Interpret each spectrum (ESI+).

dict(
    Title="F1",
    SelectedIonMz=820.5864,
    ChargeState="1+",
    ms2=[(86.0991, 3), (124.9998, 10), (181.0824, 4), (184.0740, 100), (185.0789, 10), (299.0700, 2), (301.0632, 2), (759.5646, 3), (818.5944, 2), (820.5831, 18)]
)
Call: Ion formula C47H83NO8P+; adduct and structure open. Estimated probability 0.99. RT = 12.8 min.
Fragment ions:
- 820.5831 C47H83NO8P+ precursor
- 184.0740 C5H15NO4P+
- 124.9998 C2H6O4P+

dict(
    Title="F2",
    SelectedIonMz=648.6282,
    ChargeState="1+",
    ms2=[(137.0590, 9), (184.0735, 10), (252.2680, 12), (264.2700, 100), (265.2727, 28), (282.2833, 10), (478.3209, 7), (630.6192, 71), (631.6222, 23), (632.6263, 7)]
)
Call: Level 3: Cer 18:1;O2/24:1 | C42H81NO3 | [M+H]+. Double-bond positions are not determined. RT = 12.9 min.
Fragment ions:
- 630.6192 C42H80NO2+ loss of H2O
- 264.2700 C18H34N+

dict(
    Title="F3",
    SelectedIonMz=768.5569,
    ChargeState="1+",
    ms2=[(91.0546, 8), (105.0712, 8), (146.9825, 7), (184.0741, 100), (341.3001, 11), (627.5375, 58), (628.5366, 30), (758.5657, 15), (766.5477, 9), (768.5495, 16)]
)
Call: Ion formula C43H79NO8P+; adduct and structure open. Estimated probability 0.99. RT = 12.9 min.
Fragment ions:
- 628.5366 C40H70NO4+
- 627.5375 C41H71O4+
- 184.0741 C5H15NO4P+
- 105.0712 C8H9+
- 91.0546 C7H7+

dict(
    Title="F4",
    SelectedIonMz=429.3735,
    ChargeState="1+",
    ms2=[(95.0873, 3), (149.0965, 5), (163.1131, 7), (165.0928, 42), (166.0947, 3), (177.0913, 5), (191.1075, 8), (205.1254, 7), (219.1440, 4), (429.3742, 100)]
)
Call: Ion formula C29H49O2+; adduct and structure open. Estimated probability 0.98. RT = 12.9 min.
Structure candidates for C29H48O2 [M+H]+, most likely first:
- Cc1c(C)c2c(c(C)c1O)CCC(C)(C=CCC(C)CCCC(C)CCCC(C)C)O2, p=26%
- something else, p=74%
Fragment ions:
- 429.3742 C29H49O2+ precursor
- 191.1075 C12H15O2+
- 177.0913 C11H13O2+
- 165.0928 C10H13O2+
- 163.1131 C11H15O+
- 149.0965 C10H13O+

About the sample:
Organism or sample type: Mus musculus
Acquired on: maXis 4G
Study design: Plasma from portal vein and peripheral blood of germ-free and specific-pathogen-free mice was profiled to see how the gut microbiota shapes circulating metabolites such as bile acids. Each sample was run undiluted and at 10x dilution.
Preparation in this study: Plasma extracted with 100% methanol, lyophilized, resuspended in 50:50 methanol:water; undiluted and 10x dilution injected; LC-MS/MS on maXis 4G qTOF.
Setting: germ-free
Extract: methanol
Material: portal vein blood plasma
Dose: 10x dilution
Study: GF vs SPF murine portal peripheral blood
